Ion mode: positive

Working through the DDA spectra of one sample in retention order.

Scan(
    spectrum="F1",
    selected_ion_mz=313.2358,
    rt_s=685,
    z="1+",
    peakList=[(81.0701,290,"C6H9+"),(91.0543,113,"C7H7+"),(93.0699,227,"C7H9+"),(95.0855,235,"C7H11+"),(97.1012,105,"C7H13+"),(109.1013,120,"C8H13+"),(119.0855,222,"C9H11+"),(121.1011,129,"C9H13+"),(123.1167,121,"C9H15+"),(133.1013,141,"C10H13+"),(137.0962,124,"C9H13O+"),(141.1274,392),(179.1433,111),(231.2110,185,"C17H27+"),(249.2213,472,"C17H29O+"),(277.2162,353,"C18H29O2+"),(295.2258,188,"C18H31O3+"),(313.2342,999,"C18H33O4+ (precursor)")]
)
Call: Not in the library, but it fragments like Nephromopsic acid (CCCCCCCCCCCCCC1OC(=O)C(C)C1C(=O)O) offset by -14.0157 = -CH2. So [M+H]+ of C18H32O4. The scaffold is a hypothesis.

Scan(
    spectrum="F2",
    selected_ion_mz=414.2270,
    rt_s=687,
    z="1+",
    peakList=[(83.0494,59,"C5H7O+"),(85.0286,35),(91.0543,23),(107.0855,54,"C8H11+"),(111.0441,111,"C6H7O2+"),(113.0598,12),(119.0856,999,"C9H11+"),(129.0545,19),(133.0647,42,"C9H9O+"),(135.0805,122,"C9H11O+"),(157.0497,12),(177.0917,17),(181.1011,17),(199.1118,15),(261.1118,26),(263.1276,96,"C15H19O4+"),(378.2455,11),(414.2242,14,"C24H32NO5+ (precursor)")]
)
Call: Ion formula C24H32NO5+; adduct and structure open.

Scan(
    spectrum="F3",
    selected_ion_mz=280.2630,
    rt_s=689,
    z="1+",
    peakList=[(81.0700,843,"C6H9+"),(83.0856,503,"C6H11+"),(93.0699,226,"C7H9+"),(95.0855,999,"C7H11+"),(97.1012,376,"C7H13+"),(107.0855,258,"C8H11+"),(109.1012,720,"C8H13+"),(112.0756,996,"C6H10NO+"),(119.0855,255,"C9H11+"),(121.1012,283,"C9H13+"),(123.1168,326,"C9H15+"),(133.1011,352,"C10H13+"),(135.1167,209,"C10H15+"),(147.1167,292,"C11H15+"),(161.1324,229),(245.2263,647,"C18H29+"),(263.2366,607,"C18H31O+"),(280.2629,498,"C18H34NO+ (precursor)")]
)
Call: Ion formula C18H34NO+; adduct and structure open. Class: Fatty Acyls.

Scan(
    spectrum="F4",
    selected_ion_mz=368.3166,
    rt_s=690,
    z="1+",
    peakList=[(81.0701,180,"C6H9+"),(83.0857,68,"C6H11+"),(85.1013,80,"C6H13+"),(93.0699,104,"C7H9+"),(95.0856,192,"C7H11+"),(107.0856,105,"C8H11+"),(109.1013,144,"C8H13+"),(113.0961,65,"C7H13O+"),(121.1012,147,"C9H13+"),(133.1010,65,"C10H13+"),(135.1168,87,"C10H15+"),(165.1276,103,"C11H17O+"),(221.1902,113,"C15H25O+"),(237.1850,71,"C15H25O2+"),(263.2005,73),(333.2787,999,"C22H37O2+"),(350.3057,172),(351.2898,425,"C22H39O3+")]
)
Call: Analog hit: 5-(1,2,4a,5-tetramethyl-7-oxo-3,4,8,8a-tetrahydro-2H-naphthalen-1-yl)-3-methylpentanoic acid | CC1=CC(=O)CC2C1(C)CCC(C)C2(C)CCC(C)CC(=O)O | [M+NH4]+ | delta +30.0470 | +C2H6. Likely C22H38O3, observed as [M+NH4]+. The link is tentative.

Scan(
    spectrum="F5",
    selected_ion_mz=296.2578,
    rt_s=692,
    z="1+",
    peakList=[(81.0700,730,"C6H9+"),(83.0856,144,"C6H11+"),(93.0699,134,"C7H9+"),(95.0855,999,"C7H11+"),(97.1011,122,"C7H13+"),(99.0804,219,"C6H11O+"),(107.0855,121,"C8H11+"),(109.1012,525,"C8H13+"),(121.1012,159,"C9H13+"),(123.1167,248,"C9H15+"),(135.1166,150,"C10H15+"),(137.1325,99,"C10H17+"),(147.1168,190,"C11H15+"),(149.1326,115,"C11H17+"),(243.2106,114,"C18H27+"),(261.2210,172,"C18H29O+"),(279.2314,982,"C18H31O2+"),(296.2576,246,"C18H34NO2+ (precursor)")]
)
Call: Ion formula C18H34NO2+; adduct and structure open.

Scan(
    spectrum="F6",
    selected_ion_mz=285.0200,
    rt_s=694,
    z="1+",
    peakList=[(92.0494,150,"C6H6N+ (piece *c1ccc(N)cc1)"),(108.0443,379,"C6H6NO+"),(110.0599,41,"C6H8NO+"),(130.0165,99,"C4H5ClN3+ (piece *Nc1ccc(Cl)nn1)"),(156.0112,999,"C6H6NO2S+ (piece *S(=O)(=O)c1ccc(N)cc1)"),(191.9625,13),(229.1221,15),(285.0200,213,"C10H10ClN4O2S+ (precursor)")]
)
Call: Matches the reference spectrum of Sulfachloropyridazine. Formula C10H9ClN4O2S, ion [M+H]+, structure Nc1ccc(S(=O)(=O)Nc2ccc(Cl)nn2)cc1. Compound class: Benzenoids / Benzene and substituted derivatives.

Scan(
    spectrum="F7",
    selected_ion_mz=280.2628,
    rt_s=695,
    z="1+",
    peakList=[(81.0700,643,"C6H9+"),(83.0856,341,"C6H11+"),(93.0699,174,"C7H9+"),(95.0855,708,"C7H11+"),(97.1012,289,"C7H13+"),(107.0855,160,"C8H11+"),(109.1012,468,"C8H13+"),(112.0757,999,"C6H10NO+"),(119.0854,172,"C9H11+"),(121.1011,190,"C9H13+"),(123.1167,218,"C9H15+"),(133.1011,259,"C10H13+"),(147.1167,187,"C11H15+"),(149.1323,137,"C11H17+"),(161.1324,188),(245.2262,416,"C18H29+"),(263.2366,412,"C18H31O+"),(280.2628,447,"C18H34NO+ (precursor)")]
)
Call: Ion formula C18H34NO+; adduct and structure open. Class: Fatty Acyls.

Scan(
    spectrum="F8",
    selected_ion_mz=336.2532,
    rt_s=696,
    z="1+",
    peakList=[(109.1011,78,"C8H13+"),(123.1167,141,"C9H15+"),(131.0854,84,"C10H11+"),(133.1011,156,"C10H13+"),(147.1168,151,"C11H15+"),(163.1117,99,"C11H15O+"),(173.1325,905,"C13H17+"),(185.1323,80),(191.1429,255,"C13H19O+"),(199.1480,87),(201.1636,91,"C15H21+"),(241.1585,78,"C17H21O+"),(255.2104,399,"C19H27+"),(273.2209,439,"C19H29O+"),(283.2050,409,"C20H27O+"),(301.2155,999,"C20H29O2+"),(319.2265,105,"C20H31O3+"),(336.2534,87,"C20H34NO3+ (precursor)")]
)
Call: Ion formula C20H34NO3+; adduct and structure open. Class: Prenol lipids.

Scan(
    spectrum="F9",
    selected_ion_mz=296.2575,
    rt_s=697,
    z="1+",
    peakList=[(79.0544,82,"C6H7+"),(81.0700,375,"C6H9+"),(83.0856,82,"C6H11+"),(93.0698,127,"C7H9+"),(95.0854,358,"C7H11+"),(107.0854,139,"C8H11+"),(109.1011,474,"C8H13+"),(119.0855,178,"C9H11+"),(121.1011,118,"C9H13+"),(123.1167,145,"C9H15+"),(127.1117,999,"C8H15O+"),(135.1167,369,"C10H15+"),(153.1273,177,"C10H17O+"),(169.1222,511,"C10H17O2+"),(243.2106,92,"C18H27+"),(261.2209,185,"C18H29O+"),(279.2313,956,"C18H31O2+"),(296.2581,246,"C18H34NO2+ (precursor)")]
)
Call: Ion formula C18H34NO2+; adduct and structure open.

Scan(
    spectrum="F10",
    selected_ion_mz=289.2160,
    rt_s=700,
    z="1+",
    peakList=[(81.0702,59,"C6H9+"),(85.0649,999,"C5H9O+"),(93.0699,55,"C7H9+"),(95.0856,100,"C7H11+"),(105.0697,72,"C8H9+"),(109.1012,161,"C8H13+"),(111.0804,403,"C7H11O+"),(133.1011,65,"C10H13+"),(145.1012,57,"C11H13+"),(147.1168,56,"C11H15+"),(161.1325,62,"C12H17+"),(163.1119,66,"C11H15O+"),(187.1116,112,"C13H15O+"),(197.1324,54),(215.1431,90,"C15H19O+"),(253.1940,100,"C19H25+"),(271.2052,505,"C19H27O+"),(289.2158,191,"C19H29O2+ (precursor)")]
)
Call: Ion formula C19H29O2+; adduct and structure open.

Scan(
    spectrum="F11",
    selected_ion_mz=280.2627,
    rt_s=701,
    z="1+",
    peakList=[(81.0700,401,"C6H9+"),(83.0856,230,"C6H11+"),(93.0699,123,"C7H9+"),(95.0855,428,"C7H11+"),(97.1012,170,"C7H13+"),(107.0855,96,"C8H11+"),(109.1011,250,"C8H13+"),(112.0756,999,"C6H10NO+"),(119.0856,97,"C9H11+"),(121.1012,134,"C9H13+"),(123.1168,166,"C9H15+"),(133.1012,149,"C10H13+"),(135.1167,85,"C10H15+"),(147.1167,115,"C11H15+"),(161.1325,82),(245.2262,253,"C18H29+"),(263.2361,234,"C18H31O+"),(280.2626,381,"C18H34NO+ (precursor)")]
)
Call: Ion formula C18H34NO+; adduct and structure open.

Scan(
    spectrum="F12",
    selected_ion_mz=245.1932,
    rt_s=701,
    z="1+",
    peakList=[(77.0057,53,"C2H5OS+"),(81.0700,46,"C6H9+"),(83.0856,150,"C6H11+"),(85.1013,39,"C6H13+"),(87.0263,29,"C4H7S+"),(91.0211,44,"C3H7OS+"),(95.0854,47,"C7H11+"),(97.1011,107,"C7H13+"),(101.0420,26,"C5H9S+"),(105.0369,39,"C4H9OS+"),(109.1011,35,"C8H13+"),(111.1168,47,"C8H15+"),(115.0575,23,"C6H11S+"),(119.0524,24,"C5H11OS+"),(129.0734,24,"C7H13S+"),(133.0684,26,"C6H13OS+"),(161.0996,26,"C8H17OS+"),(245.1931,999,"C14H29OS+ (precursor)")]
)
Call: Ion C14H29OS+, likely [M+H]+ of C14H28OS; structure open.

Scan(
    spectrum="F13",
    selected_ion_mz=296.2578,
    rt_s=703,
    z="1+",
    peakList=[(79.0543,65,"C6H7+"),(81.0700,475,"C6H9+"),(93.0699,105,"C7H9+"),(95.0855,192,"C7H11+"),(109.1011,87,"C8H13+"),(121.1011,345,"C9H13+"),(123.0804,128,"C8H11O+"),(123.1167,260,"C9H15+"),(135.1167,77,"C10H15+"),(139.1116,146,"C9H15O+"),(141.1272,999,"C9H17O+"),(156.1384,71,"C9H18NO+"),(169.1587,103,"C11H21O+"),(183.1379,490,"C11H19O2+"),(251.2366,103,"C17H31O+"),(261.2209,140,"C18H29O+"),(279.2313,423,"C18H31O2+"),(296.2578,160,"C18H34NO2+ (precursor)")]
)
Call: Ion formula C18H34NO2+; adduct and structure open.

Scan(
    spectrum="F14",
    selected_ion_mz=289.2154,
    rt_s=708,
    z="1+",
    peakList=[(81.0700,91,"C6H9+"),(85.0648,999,"C5H9O+"),(95.0855,135,"C7H11+"),(105.0701,88,"C8H9+"),(109.1011,162,"C8H13+"),(113.0596,155,"C6H9O2+"),(133.1010,145,"C10H13+"),(145.1012,102,"C11H13+"),(157.1009,94,"C12H13+"),(159.1167,91,"C12H15+"),(197.1326,146),(213.1642,132,"C16H21+"),(215.1433,519,"C15H19O+"),(229.1949,94,"C17H25+"),(233.1539,283,"C15H21O2+"),(253.1944,157,"C19H25+"),(271.2052,662,"C19H27O+"),(289.2151,587,"C19H29O2+ (precursor)")]
)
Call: Ion formula C19H29O2+; adduct and structure open.

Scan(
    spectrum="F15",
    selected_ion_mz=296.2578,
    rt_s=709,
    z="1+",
    peakList=[(79.0544,291,"C6H7+"),(81.0700,957,"C6H9+"),(83.0856,250,"C6H11+"),(93.0698,534,"C7H9+"),(95.0855,931,"C7H11+"),(107.0855,466,"C8H11+"),(109.1012,430,"C8H13+"),(121.1011,639,"C9H13+"),(135.1167,584,"C10H15+"),(149.1325,254,"C11H17+"),(153.1274,227,"C10H17O+"),(163.1481,312,"C12H19+"),(167.1431,308,"C11H19O+"),(233.2263,360,"C17H29+"),(243.2106,283,"C18H27+"),(261.2211,602,"C18H29O+"),(279.2314,999,"C18H31O2+"),(296.2579,216,"C18H34NO2+ (precursor)")]
)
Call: Ion formula C18H34NO2+; adduct and structure open.

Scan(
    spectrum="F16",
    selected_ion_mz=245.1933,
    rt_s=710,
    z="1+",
    peakList=[(77.0058,62,"C2H5OS+"),(81.0700,38,"C6H9+"),(83.0857,136,"C6H11+"),(85.1014,28,"C6H13+"),(87.0264,39,"C4H7S+"),(91.0212,28,"C3H7OS+"),(95.0857,47,"C7H11+"),(97.1012,111,"C7H13+"),(101.0420,30,"C5H9S+"),(105.0371,28,"C4H9OS+"),(109.1011,31,"C8H13+"),(111.1168,46,"C8H15+"),(115.0576,30,"C6H11S+"),(119.0524,24,"C5H11OS+"),(129.0734,21,"C7H13S+"),(147.0836,29,"C7H15OS+"),(161.0998,32,"C8H17OS+"),(245.1934,999,"C14H29OS+ (precursor)")]
)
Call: Ion C14H29OS+, likely [M+H]+ of C14H28OS; structure open.

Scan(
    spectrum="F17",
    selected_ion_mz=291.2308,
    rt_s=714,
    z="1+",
    peakList=[(81.0700,172,"C6H9+"),(85.0649,222,"C5H9O+"),(95.0855,275,"C7H11+"),(107.0855,136,"C8H11+"),(109.1012,267,"C8H13+"),(119.0857,118,"C9H11+"),(121.1011,202,"C9H13+"),(123.1166,113,"C9H15+"),(135.1167,154,"C10H15+"),(147.1168,150,"C11H15+"),(149.1327,267,"C11H17+"),(163.1115,134,"C11H15O+"),(199.1479,162),(215.1797,142,"C16H23+"),(231.2109,118,"C17H27+"),(255.2106,377,"C19H27+"),(273.2208,533,"C19H29O+"),(291.2307,999,"C19H31O2+ (precursor)")]
)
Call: Ion C19H31O2+, likely [M+H]+ of C19H30O2; structure open.
Structure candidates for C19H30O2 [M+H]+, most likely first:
CC12CCC3C(CCC4CCCCC43C)C1CC(=O)OC2 (0.07)
CC12CCCCC1CCC1C2CCC2(C)C(=O)CCC12O (0.06)
other (0.87)

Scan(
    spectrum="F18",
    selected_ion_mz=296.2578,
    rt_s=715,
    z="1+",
    peakList=[(79.0543,262,"C6H7+"),(81.0700,586,"C6H9+"),(83.0856,495,"C6H11+"),(93.0699,462,"C7H9+"),(95.0855,658,"C7H11+"),(97.1011,213,"C7H13+"),(107.0855,543,"C8H11+"),(109.1012,352,"C8H13+"),(121.1011,917,"C9H13+"),(135.1167,770,"C10H15+"),(137.1324,217,"C10H17+"),(149.1325,375,"C11H17+"),(167.1430,345,"C11H19O+"),(233.2263,999,"C17H29+"),(243.2105,334,"C18H27+"),(261.2209,474,"C18H29O+"),(279.2312,364,"C18H31O2+"),(296.2578,355,"C18H34NO2+ (precursor)")]
)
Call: Ion formula C18H34NO2+; adduct and structure open.

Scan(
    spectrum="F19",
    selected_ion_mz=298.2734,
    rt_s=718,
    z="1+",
    peakList=[(81.0700,754,"C6H9+"),(83.0856,843,"C6H11+"),(85.1012,249,"C6H13+"),(95.0855,999,"C7H11+"),(97.1012,964,"C7H13+"),(109.1012,727,"C8H13+"),(111.1168,481,"C8H15+"),(113.0960,210,"C7H13O+"),(121.1012,236,"C9H13+"),(123.1168,421,"C9H15+"),(133.1011,252,"C10H13+"),(135.1168,256,"C10H15+"),(147.1169,207,"C11H15+"),(149.1325,231,"C11H17+"),(245.2263,497,"C18H29+"),(263.2368,624,"C18H31O+"),(281.2470,266,"C18H33O2+"),(298.2737,456,"C18H36NO2+ (precursor)")]
)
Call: Ion formula C18H36NO2+; adduct and structure open. Class: Fatty Acyls.

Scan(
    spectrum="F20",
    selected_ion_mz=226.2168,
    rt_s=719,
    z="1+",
    peakList=[(81.0700,245,"C6H9+"),(83.0857,418,"C6H11+"),(93.0699,143,"C7H9+"),(95.0855,300,"C7H11+"),(97.0648,191,"C6H9O+"),(97.1012,398,"C7H13+"),(100.0756,216,"C5H10NO+"),(107.0855,156,"C8H11+"),(109.1012,283,"C8H13+"),(111.0805,185,"C7H11O+"),(111.1168,278,"C8H15+"),(114.0913,227,"C6H12NO+"),(121.1011,271,"C9H13+"),(135.1168,362),(149.1325,157,"C11H17+"),(191.1794,642,"C14H23+"),(209.1900,350,"C14H25O+"),(226.2167,999,"C14H28NO+ (precursor)")]
)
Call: Best ion formula, uncertain: C14H28NO+.
